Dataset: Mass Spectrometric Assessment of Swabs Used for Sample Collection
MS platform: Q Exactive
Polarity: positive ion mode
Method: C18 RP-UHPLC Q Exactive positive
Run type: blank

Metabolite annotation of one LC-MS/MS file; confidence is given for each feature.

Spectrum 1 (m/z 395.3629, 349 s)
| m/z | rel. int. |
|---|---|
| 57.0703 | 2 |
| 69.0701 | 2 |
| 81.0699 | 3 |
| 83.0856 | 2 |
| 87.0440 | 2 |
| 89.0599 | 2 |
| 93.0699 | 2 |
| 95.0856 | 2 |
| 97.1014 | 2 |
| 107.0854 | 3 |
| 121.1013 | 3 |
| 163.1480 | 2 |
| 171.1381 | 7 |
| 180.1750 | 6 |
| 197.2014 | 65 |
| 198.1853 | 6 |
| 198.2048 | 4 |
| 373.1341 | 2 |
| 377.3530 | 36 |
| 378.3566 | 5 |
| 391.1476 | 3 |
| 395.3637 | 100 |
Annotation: Best ion formula, uncertain: C24H47N2O2+. Estimated probability 0.78.
Assigned peaks: m/z 81.0699 C6H9+ | m/z 171.1381 C10H19O2+ | m/z 180.1750 C12H22N+ | m/z 197.2014 C12H25N2+ loss of C12H22O2 | m/z 198.1853 C12H24NO+ loss of C12H23NO | m/z 377.3530 C24H45N2O+ loss of H2O | m/z 395.3637 precursor

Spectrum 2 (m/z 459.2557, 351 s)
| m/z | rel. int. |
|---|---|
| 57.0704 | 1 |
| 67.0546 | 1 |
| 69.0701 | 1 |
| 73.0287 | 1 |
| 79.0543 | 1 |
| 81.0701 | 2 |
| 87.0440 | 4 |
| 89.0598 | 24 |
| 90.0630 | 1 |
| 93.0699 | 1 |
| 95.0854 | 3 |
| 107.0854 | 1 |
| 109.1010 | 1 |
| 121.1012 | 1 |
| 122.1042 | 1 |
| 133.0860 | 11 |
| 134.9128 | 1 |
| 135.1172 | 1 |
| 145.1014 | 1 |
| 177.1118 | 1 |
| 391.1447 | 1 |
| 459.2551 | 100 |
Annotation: Likely formula C21H40O9 ([M+Na]+, ion C21H40NaO9+). This ion alone may not settle the call. Estimated probability 0.92.
Assigned peaks: m/z 67.0546 C5H7+ | m/z 79.0543 C6H7+ | m/z 81.0701 C6H9+ | m/z 87.0440 C4H7O2+ | m/z 89.0598 C4H9O2+ | m/z 93.0699 C7H9+ | m/z 95.0854 C7H11+ | m/z 107.0854 C8H11+ | m/z 459.2551 precursor

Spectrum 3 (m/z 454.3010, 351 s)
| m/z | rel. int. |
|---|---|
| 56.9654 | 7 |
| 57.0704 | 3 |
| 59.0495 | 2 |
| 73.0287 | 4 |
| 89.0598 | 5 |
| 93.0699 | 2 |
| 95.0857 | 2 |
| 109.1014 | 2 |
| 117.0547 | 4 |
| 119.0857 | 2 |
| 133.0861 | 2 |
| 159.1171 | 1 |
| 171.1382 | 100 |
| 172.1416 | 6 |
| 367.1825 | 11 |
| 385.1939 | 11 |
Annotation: Likely formula C21H40O9 ([M+NH4]+, ion C21H44NO9+). Estimated probability 0.99.
Ranked candidates for C21H40O9 [M+NH4]+: CCCCCCCC(=O)OCCOCCOCCOCCOCCOCC(=O)OC (0.12) | CCCCCCCC(=O)OCCOCCOCCOCCOCCOCCC(=O)O (0.07) | not listed (0.81)
Assigned peaks: m/z 89.0598 C4H9O2+ | m/z 171.1382 C10H19O2+

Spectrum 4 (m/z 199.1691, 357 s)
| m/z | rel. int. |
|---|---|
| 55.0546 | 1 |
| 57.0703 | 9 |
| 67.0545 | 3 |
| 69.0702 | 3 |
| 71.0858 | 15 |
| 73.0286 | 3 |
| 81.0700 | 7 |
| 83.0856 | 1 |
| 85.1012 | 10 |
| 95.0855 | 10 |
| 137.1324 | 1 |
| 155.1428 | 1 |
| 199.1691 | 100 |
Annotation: The ion is C12H23O2+. Possibly formed in the source. Estimated probability 1.00.
Assigned peaks: m/z 55.0546 C4H7+ loss of C8H16O2 | m/z 57.0703 C4H9+ loss of C8H14O2 | m/z 67.0545 C5H7+ loss of C7H16O2 | m/z 69.0702 C5H9+ loss of C7H14O2 | m/z 71.0858 C5H11+ loss of C7H12O2 | m/z 73.0286 C3H5O2+ loss of C9H18 | m/z 81.0700 C6H9+ loss of C6H14O2 | m/z 83.0856 C6H11+ loss of C6H12O2 | m/z 85.1012 C6H13+ loss of C6H10O2 | m/z 95.0855 C7H11+ loss of C5H12O2 | m/z 137.1324 C10H17+ loss of C2H6O2 | m/z 155.1428 C10H19O+ loss of C2H4O | m/z 199.1691 precursor

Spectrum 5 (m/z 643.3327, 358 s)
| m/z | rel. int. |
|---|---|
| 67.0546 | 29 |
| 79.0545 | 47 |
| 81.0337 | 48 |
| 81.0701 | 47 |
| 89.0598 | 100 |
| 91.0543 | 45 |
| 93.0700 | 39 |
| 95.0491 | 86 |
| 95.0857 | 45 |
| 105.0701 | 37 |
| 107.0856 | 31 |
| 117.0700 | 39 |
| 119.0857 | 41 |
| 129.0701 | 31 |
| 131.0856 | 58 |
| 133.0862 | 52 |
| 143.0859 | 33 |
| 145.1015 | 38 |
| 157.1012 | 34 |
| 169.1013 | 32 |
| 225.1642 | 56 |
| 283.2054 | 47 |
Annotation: The ion is C32H51O13+. Estimated probability 0.93.
Assigned peaks: m/z 67.0546 C5H7+ | m/z 79.0545 C6H7+ | m/z 81.0337 C5H5O+ | m/z 81.0701 C6H9+ | m/z 89.0598 C4H9O2+ | m/z 91.0543 C7H7+ | m/z 93.0700 C7H9+ | m/z 95.0491 C6H7O+ | m/z 95.0857 C7H11+ | m/z 105.0701 C8H9+ | m/z 107.0856 C8H11+ | m/z 117.0700 C9H9+ | m/z 119.0857 C9H11+ | m/z 129.0701 C10H9+ | m/z 131.0856 C10H11+ | m/z 143.0859 C11H11+ | m/z 145.1015 C11H13+ | m/z 157.1012 C12H13+ | m/z 169.1013 C13H13+ | m/z 225.1642 C17H21+ | m/z 283.2054 C20H27O+

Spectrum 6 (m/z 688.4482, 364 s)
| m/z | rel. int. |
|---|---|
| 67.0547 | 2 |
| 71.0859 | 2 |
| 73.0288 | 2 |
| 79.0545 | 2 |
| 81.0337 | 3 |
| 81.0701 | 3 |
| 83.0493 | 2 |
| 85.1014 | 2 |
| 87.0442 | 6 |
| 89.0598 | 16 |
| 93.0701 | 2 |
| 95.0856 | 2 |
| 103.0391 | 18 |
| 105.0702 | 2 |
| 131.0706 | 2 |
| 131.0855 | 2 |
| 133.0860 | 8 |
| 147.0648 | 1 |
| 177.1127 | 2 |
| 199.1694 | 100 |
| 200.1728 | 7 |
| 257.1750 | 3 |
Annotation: Likely formula C32H62O14 ([M+NH4]+, ion C32H66NO14+). Likely class: Carboxylic acids and derivatives. Estimated probability 0.99.
Ranked candidates for C32H62O14 [M+NH4]+: CCCCCCCCCC(=O)OCCOCCOCCOCCOCCOCCOCCOCCOCCOCCOCC(=O)O (0.50) | CCCCCCCCCC(=O)OCCOC(=O)COCCOCCOCCOCCOCCOCCOCCOCCOCCO (in silico) (0.05) | not listed (0.45)
Assigned peaks: m/z 87.0442 C4H7O2+ | m/z 89.0598 C4H9O2+ | m/z 103.0391 C4H7O3+ | m/z 199.1694 C12H23O2+

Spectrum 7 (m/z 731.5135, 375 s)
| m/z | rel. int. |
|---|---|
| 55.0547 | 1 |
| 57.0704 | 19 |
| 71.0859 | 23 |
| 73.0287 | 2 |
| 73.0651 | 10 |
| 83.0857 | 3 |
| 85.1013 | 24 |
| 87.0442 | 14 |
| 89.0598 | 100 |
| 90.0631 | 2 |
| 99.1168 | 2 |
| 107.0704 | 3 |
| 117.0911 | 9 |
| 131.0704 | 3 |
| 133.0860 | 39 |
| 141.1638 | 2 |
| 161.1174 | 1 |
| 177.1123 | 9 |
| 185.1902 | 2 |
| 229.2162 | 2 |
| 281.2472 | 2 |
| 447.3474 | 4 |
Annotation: Likely formula C36H74O14 ([M+H]+, ion C36H75O14+). Likely class: Organooxygen compounds. Estimated probability 0.95.
Ranked candidates for C36H74O14 [M+H]+: CCCCCCCCCCOCCOCCOCCOCCOCCOCCOCCOCCOCCOCCOCCOCCOCCO (0.48) | not listed (0.52)
Assigned peaks: m/z 57.0704 C4H9+ | m/z 71.0859 C5H11+ | m/z 73.0651 C4H9O+ | m/z 85.1013 C6H13+ | m/z 87.0442 C4H7O2+ | m/z 89.0598 C4H9O2+ | m/z 117.0911 C6H13O2+

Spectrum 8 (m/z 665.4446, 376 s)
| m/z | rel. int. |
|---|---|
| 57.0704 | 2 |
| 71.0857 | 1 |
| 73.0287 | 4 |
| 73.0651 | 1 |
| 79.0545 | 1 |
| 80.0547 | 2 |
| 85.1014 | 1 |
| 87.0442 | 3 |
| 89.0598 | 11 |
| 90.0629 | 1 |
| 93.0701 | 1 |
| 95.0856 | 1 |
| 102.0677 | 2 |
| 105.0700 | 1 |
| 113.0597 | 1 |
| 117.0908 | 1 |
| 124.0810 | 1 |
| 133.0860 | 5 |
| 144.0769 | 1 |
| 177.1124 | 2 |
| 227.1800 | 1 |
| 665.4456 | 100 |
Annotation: Likely formula C32H66O12 ([M+Na]+, ion C32H66NaO12+). Likely class: Organooxygen compounds. This ion alone may not settle the call. Estimated probability 0.91.
Assigned peaks: m/z 57.0704 C4H9+ | m/z 71.0857 C5H11+ | m/z 73.0287 C3H5O2+ | m/z 73.0651 C4H9O+ | m/z 79.0545 C6H7+ | m/z 85.1014 C6H13+ | m/z 87.0442 C4H7O2+ | m/z 89.0598 C4H9O2+ | m/z 93.0701 C7H9+ | m/z 95.0856 C7H11+ | m/z 105.0700 C8H9+ | m/z 113.0597 C6H9O2+ | m/z 117.0908 C6H13O2+ | m/z 227.1800 C17H23+ | m/z 665.4456 precursor

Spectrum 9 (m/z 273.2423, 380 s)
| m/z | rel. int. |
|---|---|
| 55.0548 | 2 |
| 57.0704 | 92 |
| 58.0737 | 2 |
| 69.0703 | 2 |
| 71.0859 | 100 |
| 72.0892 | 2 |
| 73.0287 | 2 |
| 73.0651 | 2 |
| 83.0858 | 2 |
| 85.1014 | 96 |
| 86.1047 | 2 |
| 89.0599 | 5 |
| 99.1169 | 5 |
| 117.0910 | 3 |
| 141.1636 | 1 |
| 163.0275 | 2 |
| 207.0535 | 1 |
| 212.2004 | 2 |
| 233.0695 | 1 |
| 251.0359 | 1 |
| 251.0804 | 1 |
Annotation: Likely formula C16H32O3 ([M+H]+, ion C16H33O3+). Estimated probability 0.92.
Assigned peaks: m/z 57.0704 C4H9+ | m/z 71.0859 C5H11+ | m/z 85.1014 C6H13+ loss of C10H20O3 | m/z 99.1169 C7H15+ loss of C9H18O3

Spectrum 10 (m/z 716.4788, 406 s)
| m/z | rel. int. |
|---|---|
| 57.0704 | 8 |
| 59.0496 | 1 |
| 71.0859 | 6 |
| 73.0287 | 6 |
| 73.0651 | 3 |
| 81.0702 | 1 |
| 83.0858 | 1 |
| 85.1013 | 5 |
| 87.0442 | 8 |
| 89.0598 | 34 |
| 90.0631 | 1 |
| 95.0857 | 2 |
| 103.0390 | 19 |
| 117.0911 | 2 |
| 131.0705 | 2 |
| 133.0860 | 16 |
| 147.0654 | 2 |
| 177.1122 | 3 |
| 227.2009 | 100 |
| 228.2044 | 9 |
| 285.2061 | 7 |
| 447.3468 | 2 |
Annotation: Likely formula C34H66O14 ([M+NH4]+, ion C34H70NO14+). Estimated probability 1.00.
Ranked candidates for C34H66O14 [M+NH4]+: CCCCCCCCCCCC(=O)OCCOCCOCCOCCOCCOCCOCCOCCOCCOCCOCC(=O)O (0.26) | CCCCCCCCCCCC(=O)OCCOC(=O)COCCOCCOCCOCCOCCOCCOCCOCCOCCO (in silico) (0.03) | not listed (0.71)
Assigned peaks: m/z 57.0704 C4H9+ | m/z 71.0859 C5H11+ | m/z 73.0287 C3H5O2+ | m/z 85.1013 C6H13+ | m/z 87.0442 C4H7O2+ | m/z 89.0598 C4H9O2+ | m/z 103.0390 C4H7O3+ | m/z 227.2009 C14H27O2+ | m/z 285.2061 C16H29O4+

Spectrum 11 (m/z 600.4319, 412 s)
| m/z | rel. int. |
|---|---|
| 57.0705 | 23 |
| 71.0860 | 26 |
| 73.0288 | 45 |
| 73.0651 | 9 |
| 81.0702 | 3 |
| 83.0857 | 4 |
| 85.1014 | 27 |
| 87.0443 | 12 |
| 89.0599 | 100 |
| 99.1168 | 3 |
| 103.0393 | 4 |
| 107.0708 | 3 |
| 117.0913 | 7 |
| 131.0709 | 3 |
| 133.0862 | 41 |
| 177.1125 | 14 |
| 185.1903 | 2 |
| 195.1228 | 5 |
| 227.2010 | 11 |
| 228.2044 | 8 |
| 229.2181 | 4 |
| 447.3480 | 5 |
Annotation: Likely formula C29H58O11 ([M+NH4]+, ion C29H62NO11+). Estimated probability 0.98.
Ranked candidates for C29H58O11 [M+NH4]+: CCCCCCCCCCOCCOCCOCCOCCOCCOCCOCCOCCOCCC(=O)O (0.30) | CCCCCCCCCCOCCOCCOCCOCCOCCOCCOCCOCCOCC(=O)OC (0.07) | not listed (0.63)
Assigned peaks: m/z 57.0705 C4H9+ | m/z 71.0860 C5H11+ | m/z 73.0288 C3H5O2+ | m/z 73.0651 C4H9O+ | m/z 85.1014 C6H13+ | m/z 87.0443 C4H7O2+ | m/z 89.0599 C4H9O2+ | m/z 117.0913 C6H13O2+ | m/z 195.1228 C8H19O5+ | m/z 227.2010 C14H27O2+

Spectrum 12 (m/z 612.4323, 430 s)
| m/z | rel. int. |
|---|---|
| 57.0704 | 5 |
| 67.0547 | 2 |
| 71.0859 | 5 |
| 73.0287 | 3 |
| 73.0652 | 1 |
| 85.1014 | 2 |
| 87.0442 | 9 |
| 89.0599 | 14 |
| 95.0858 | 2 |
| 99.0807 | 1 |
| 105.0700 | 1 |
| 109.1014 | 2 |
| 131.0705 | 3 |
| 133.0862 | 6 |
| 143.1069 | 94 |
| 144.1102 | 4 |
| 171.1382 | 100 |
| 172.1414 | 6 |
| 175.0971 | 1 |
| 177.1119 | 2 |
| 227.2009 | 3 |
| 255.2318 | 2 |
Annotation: Likely formula C30H58O11 ([M+NH4]+, ion C30H62NO11+). Likely class: Fatty Acyls. Estimated probability 0.99.
Ranked candidates for C30H58O11 [M+NH4]+: CCCCCC(=O)OCCOCCOCCOCCOCCOCCOCCOCCOC(=O)C(CC)CCCC (0.23) | CCCCCCCC(=O)OCCOCCOCCOCCOCCOCCOCCOCCOC(=O)CCCCC (0.20) | not listed (0.57)
Assigned peaks: m/z 57.0704 C4H9+ | m/z 71.0859 C5H11+ | m/z 87.0442 C4H7O2+ | m/z 89.0599 C4H9O2+ | m/z 143.1069 C8H15O2+ | m/z 171.1382 C10H19O2+

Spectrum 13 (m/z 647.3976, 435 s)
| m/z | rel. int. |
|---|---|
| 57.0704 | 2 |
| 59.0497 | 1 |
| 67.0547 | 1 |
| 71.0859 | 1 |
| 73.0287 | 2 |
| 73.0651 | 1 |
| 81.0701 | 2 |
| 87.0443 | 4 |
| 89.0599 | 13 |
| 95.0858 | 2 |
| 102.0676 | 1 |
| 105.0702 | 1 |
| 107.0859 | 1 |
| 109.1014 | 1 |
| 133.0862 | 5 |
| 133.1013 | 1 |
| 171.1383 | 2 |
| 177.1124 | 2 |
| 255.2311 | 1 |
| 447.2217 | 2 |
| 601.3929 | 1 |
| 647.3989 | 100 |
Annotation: Likely formula C31H60O12 ([M+Na]+, ion C31H60NaO12+). Likely class: Carboxylic acids and derivatives. This ion alone may not settle the call. Estimated probability 0.91.
Assigned peaks: m/z 57.0704 C4H9+ | m/z 59.0497 C3H7O+ | m/z 67.0547 C5H7+ | m/z 71.0859 C5H11+ | m/z 73.0287 C3H5O2+ | m/z 73.0651 C4H9O+ | m/z 81.0701 C6H9+ | m/z 87.0443 C4H7O2+ | m/z 89.0599 C4H9O2+ | m/z 95.0858 C7H11+ | m/z 105.0702 C8H9+ | m/z 107.0859 C8H11+ | m/z 109.1014 C8H13+ | m/z 171.1383 C10H19O2+ | m/z 255.2311 C16H31O2+ | m/z 447.2217 C19H36NaO10+ | m/z 601.3929 C30H58NaO10+ loss of CH2O2 | m/z 647.3989 precursor

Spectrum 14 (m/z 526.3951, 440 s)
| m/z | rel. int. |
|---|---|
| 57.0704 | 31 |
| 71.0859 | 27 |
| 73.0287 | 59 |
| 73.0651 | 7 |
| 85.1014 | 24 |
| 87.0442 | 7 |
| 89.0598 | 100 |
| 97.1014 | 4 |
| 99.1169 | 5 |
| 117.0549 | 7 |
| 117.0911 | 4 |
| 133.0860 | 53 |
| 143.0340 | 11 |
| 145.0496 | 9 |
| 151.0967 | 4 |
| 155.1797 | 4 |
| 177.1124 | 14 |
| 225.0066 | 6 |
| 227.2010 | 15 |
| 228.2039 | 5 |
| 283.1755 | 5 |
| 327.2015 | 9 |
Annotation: Likely formula C26H52O9 ([M+NH4]+, ion C26H56NO9+). Likely class: Carboxylic acids and derivatives. Estimated probability 0.93.
Ranked candidates for C26H52O9 [M+NH4]+: CCCCCCCCCCCOCCOCCOCCOCCOCCOCCOCCOC=O (in silico) (0.09) | CCCCCCCCCCCC(=O)OCCOCCOCCOCCOCCOCCOCCO (0.06) | not listed (0.85)
Assigned peaks: m/z 57.0704 C4H9+ | m/z 71.0859 C5H11+ | m/z 73.0287 C3H5O2+ | m/z 73.0651 C4H9O+ | m/z 85.1014 C6H13+ | m/z 87.0442 C4H7O2+ | m/z 89.0598 C4H9O2+ | m/z 97.1014 C7H13+ | m/z 99.1169 C7H15+ | m/z 117.0549 C5H9O3+ | m/z 117.0911 C6H13O2+ | m/z 143.0340 C6H7O4+ | m/z 145.0496 C6H9O4+ | m/z 151.0967 C6H15O4+ | m/z 227.2010 C14H27O2+ | m/z 283.1755 C12H27O7+ | m/z 327.2015 C14H31O8+ loss of C12H25NO

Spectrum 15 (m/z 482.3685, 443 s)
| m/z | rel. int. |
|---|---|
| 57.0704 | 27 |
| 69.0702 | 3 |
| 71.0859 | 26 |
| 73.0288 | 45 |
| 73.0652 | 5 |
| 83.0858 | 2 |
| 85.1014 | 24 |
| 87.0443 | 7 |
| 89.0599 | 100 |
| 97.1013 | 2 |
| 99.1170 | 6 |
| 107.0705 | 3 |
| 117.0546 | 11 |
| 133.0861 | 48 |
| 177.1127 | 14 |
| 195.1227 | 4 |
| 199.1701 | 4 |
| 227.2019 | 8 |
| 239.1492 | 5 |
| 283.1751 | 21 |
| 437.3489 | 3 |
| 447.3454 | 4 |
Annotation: Likely formula C24H48O8 ([M+NH4]+, ion C24H52NO8+). Likely class: Carboxylic acids and derivatives. Estimated probability 0.93.
Ranked candidates for C24H48O8 [M+NH4]+: CCCCCCCCCCCOCCOCCOCCOCCOCCOCCOC=O (in silico) (0.06) | CCCCCCCCCCCC(=O)OCCOCCOCCOCCOCCOCCO (0.04) | not listed (0.90)
Assigned peaks: m/z 57.0704 C4H9+ | m/z 71.0859 C5H11+ | m/z 73.0288 C3H5O2+ | m/z 73.0652 C4H9O+ | m/z 85.1014 C6H13+ | m/z 87.0443 C4H7O2+ | m/z 89.0599 C4H9O2+ | m/z 99.1170 C7H15+ | m/z 117.0546 C5H9O3+ | m/z 195.1227 C8H19O5+ | m/z 199.1701 C12H23O2+ | m/z 239.1492 C10H23O6+ | m/z 283.1751 C12H27O7+ loss of C12H25NO

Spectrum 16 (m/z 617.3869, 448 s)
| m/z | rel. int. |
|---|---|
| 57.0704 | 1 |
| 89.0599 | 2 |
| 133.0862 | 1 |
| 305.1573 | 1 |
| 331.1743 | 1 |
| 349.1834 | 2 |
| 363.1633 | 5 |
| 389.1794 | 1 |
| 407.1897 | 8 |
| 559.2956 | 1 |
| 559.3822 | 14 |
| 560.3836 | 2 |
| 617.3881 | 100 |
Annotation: Likely formula C30H58O11 ([M+Na]+, ion C30H58NaO11+). Estimated probability 0.95.
Ranked candidates for C30H58O11 [M+Na]+: CCCCCCCCCCCCCC(=O)OCCOCCOCCOCCOCCOCCOCCOCC(=O)O (in silico) (0.22) | not listed (0.78)
Assigned peaks: m/z 89.0599 C4H9O2+ | m/z 305.1573 C12H26NaO7+ | m/z 349.1834 C14H30NaO8+ | m/z 363.1633 C14H28NaO9+ | m/z 389.1794 C16H30NaO9+ | m/z 407.1897 C16H32NaO10+ | m/z 559.3822 C28H56NaO9+ loss of C2H2O2 | m/z 617.3881 precursor

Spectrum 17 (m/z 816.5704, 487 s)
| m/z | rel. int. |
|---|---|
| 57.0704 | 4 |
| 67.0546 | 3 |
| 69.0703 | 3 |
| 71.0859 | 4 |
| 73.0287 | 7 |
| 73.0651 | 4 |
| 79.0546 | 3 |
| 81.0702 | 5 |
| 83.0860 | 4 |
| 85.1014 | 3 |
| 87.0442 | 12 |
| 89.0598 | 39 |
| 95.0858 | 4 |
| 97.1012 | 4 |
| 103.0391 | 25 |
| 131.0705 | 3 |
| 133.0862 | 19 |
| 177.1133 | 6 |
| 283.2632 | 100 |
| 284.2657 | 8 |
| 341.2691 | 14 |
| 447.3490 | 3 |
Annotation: Likely formula C40H78O15 ([M+NH4]+, ion C40H82NO15+). Estimated probability 0.96.
Ranked candidates for C40H78O15 [M+NH4]+: CCCCCCCCCCCCCCCC(=O)OCCOCCOCCOCCOCCOCCOCCOCCOCCOCCOCCOCC(=O)O (0.49) | not listed (0.51)
Assigned peaks: m/z 73.0287 C3H5O2+ | m/z 81.0702 C6H9+ | m/z 87.0442 C4H7O2+ | m/z 89.0598 C4H9O2+ | m/z 103.0391 C4H7O3+ | m/z 283.2632 C18H35O2+ | m/z 341.2691 C20H37O4+

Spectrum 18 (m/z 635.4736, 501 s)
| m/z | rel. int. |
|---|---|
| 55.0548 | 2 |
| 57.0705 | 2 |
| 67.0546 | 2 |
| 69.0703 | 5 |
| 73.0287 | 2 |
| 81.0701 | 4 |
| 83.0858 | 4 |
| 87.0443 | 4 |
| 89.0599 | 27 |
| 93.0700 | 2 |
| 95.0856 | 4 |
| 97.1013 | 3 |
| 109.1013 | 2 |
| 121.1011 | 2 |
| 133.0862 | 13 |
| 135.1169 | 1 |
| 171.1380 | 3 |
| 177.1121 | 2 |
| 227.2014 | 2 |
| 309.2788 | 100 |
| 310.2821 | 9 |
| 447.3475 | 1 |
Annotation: The ion is C34H67O10+. Likely class: Fatty Acyls. Estimated probability 0.98.
Assigned peaks: m/z 69.0703 C5H9+ | m/z 81.0701 C6H9+ | m/z 83.0858 C6H11+ | m/z 87.0443 C4H7O2+ | m/z 95.0856 C7H11+ | m/z 309.2788 C20H37O2+

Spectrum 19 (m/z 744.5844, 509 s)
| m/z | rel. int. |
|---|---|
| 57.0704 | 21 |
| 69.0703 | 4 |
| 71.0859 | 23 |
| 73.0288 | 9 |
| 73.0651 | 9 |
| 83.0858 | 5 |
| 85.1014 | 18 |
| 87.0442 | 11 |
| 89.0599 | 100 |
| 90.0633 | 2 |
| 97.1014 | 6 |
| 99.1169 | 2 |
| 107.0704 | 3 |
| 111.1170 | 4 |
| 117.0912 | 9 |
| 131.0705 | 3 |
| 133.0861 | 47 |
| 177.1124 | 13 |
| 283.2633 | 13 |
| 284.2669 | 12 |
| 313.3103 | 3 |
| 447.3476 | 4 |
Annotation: Likely formula C38H78O12 ([M+NH4]+, ion C38H82NO12+). Likely class: Organooxygen compounds. Estimated probability 0.97.
Ranked candidates for C38H78O12 [M+NH4]+: CCCCCCCCCCCCCCCCOCCOCCOCCOCCOCCOCCOCCOCCOCCOCCOCCO (0.44) | not listed (0.56)
Assigned peaks: m/z 57.0704 C4H9+ | m/z 69.0703 C5H9+ | m/z 71.0859 C5H11+ | m/z 73.0288 C3H5O2+ | m/z 73.0651 C4H9O+ | m/z 83.0858 C6H11+ | m/z 85.1014 C6H13+ | m/z 87.0442 C4H7O2+ | m/z 89.0599 C4H9O2+ | m/z 97.1014 C7H13+ | m/z 117.0912 C6H13O2+ | m/z 283.2633 C18H35O2+

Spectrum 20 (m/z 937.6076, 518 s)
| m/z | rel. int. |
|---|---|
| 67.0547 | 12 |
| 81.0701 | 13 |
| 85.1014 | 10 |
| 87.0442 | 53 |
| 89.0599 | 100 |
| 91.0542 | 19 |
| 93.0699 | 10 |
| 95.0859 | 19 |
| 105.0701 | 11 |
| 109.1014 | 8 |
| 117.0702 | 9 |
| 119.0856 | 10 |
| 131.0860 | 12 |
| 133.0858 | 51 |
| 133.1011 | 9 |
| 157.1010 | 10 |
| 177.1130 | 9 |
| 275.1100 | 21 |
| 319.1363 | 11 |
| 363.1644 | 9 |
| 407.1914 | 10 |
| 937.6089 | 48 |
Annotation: Likely formula C46H90O17 ([M+Na]+, ion C46H90NaO17+). Likely class: Carboxylic acids and derivatives. This ion alone may not settle the call. Estimated probability 0.91.
Assigned peaks: m/z 67.0547 C5H7+ | m/z 81.0701 C6H9+ | m/z 85.1014 C6H13+ | m/z 87.0442 C4H7O2+ | m/z 89.0599 C4H9O2+ | m/z 91.0542 C7H7+ | m/z 93.0699 C7H9+ | m/z 95.0859 C7H11+ | m/z 105.0701 C8H9+ | m/z 109.1014 C8H13+ | m/z 117.0702 C9H9+ | m/z 119.0856 C9H11+ | m/z 131.0860 C10H11+ | m/z 157.1010 C12H13+ | m/z 275.1100 C10H20NaO7+ | m/z 319.1363 C12H24NaO8+ | m/z 407.1914 C18H31O10+ | m/z 937.6089 precursor

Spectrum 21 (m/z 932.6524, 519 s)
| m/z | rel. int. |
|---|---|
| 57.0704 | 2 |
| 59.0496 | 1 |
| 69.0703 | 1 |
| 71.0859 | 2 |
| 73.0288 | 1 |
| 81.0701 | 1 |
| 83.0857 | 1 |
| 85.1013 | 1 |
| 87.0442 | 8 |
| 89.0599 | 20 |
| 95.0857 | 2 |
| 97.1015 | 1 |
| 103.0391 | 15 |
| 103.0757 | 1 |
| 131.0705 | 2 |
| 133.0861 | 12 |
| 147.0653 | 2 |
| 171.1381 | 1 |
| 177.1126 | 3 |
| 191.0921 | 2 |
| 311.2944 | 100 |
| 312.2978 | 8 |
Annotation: Likely formula C46H90O17 ([M+NH4]+, ion C46H94NO17+). Likely class: Carboxylic acids and derivatives. Estimated probability 0.97.
Ranked candidates for C46H90O17 [M+NH4]+: CCCCCCCCCCCCCCCCCC(=O)OCCOCCOCCOCCOCCOCCOCCOCCOCCOCCOCCOCCOCCOCC(=O)O (in silico) (0.19) | not listed (0.81)
Assigned peaks: m/z 87.0442 C4H7O2+ | m/z 89.0599 C4H9O2+ | m/z 103.0391 C4H7O3+ | m/z 311.2944 C20H39O2+

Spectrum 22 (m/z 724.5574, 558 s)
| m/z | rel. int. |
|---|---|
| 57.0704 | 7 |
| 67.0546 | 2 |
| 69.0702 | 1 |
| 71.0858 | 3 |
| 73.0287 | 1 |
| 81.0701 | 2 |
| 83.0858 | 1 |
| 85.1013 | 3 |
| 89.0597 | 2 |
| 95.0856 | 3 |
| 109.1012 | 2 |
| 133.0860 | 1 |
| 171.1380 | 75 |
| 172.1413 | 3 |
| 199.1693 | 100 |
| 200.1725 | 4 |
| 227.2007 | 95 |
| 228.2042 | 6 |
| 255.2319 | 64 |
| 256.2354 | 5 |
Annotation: Likely formula C38H74O11 ([M+NH4]+, ion C38H78NO11+). Likely class: Glycerolipids. Estimated probability 0.99.
Ranked candidates for C38H74O11 [M+NH4]+: CCCCCCCCCCCC(=O)OCCOCCOCCOCCOCCOCCOCCOCCOC(=O)CCCCCCCCC (0.48) | CCCCCCCCCCCCCC(=O)OCCOCCOCCOCCOCCOCCOCCOCCOC(=O)CCCCCCC (in silico) (0.06) | not listed (0.46)
Assigned peaks: m/z 57.0704 C4H9+ | m/z 171.1380 C10H19O2+ | m/z 199.1693 C12H23O2+ | m/z 227.2007 C14H27O2+ | m/z 255.2319 C16H31O2+

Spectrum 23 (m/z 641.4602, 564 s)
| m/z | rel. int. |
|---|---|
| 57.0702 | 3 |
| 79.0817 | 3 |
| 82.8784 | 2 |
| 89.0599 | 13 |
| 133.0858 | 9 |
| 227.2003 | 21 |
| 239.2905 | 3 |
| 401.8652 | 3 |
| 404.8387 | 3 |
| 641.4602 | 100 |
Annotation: Likely formula C34H66O9 ([M+Na]+, ion C34H66NaO9+). This ion alone may not settle the call. Estimated probability 0.91.
Assigned peaks: m/z 57.0702 C4H9+ | m/z 227.2003 C14H27O2+ | m/z 641.4602 precursor

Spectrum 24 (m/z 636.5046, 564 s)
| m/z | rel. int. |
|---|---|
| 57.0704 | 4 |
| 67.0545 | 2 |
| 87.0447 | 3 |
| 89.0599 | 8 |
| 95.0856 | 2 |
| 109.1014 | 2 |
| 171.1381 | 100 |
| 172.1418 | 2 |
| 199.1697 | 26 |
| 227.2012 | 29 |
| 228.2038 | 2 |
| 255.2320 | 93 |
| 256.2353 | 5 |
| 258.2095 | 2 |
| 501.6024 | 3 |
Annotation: Likely formula C34H66O9 ([M+NH4]+, ion C34H70NO9+). Estimated probability 0.98.
Ranked candidates for C34H66O9 [M+NH4]+: CCCCCCCCCCCCCC(=O)OCCOCCOCCOCCOCCOCCOC(=O)CCCCCCC (in silico) (0.20) | CCCCCCCCCCCC(=O)OCCOCCOCCOCCOCCOCCOC(=O)CCCCCCCCC (0.03) | not listed (0.77)
Assigned peaks: m/z 171.1381 C10H19O2+ | m/z 199.1697 C12H23O2+ | m/z 227.2012 C14H27O2+ | m/z 255.2320 C16H31O2+
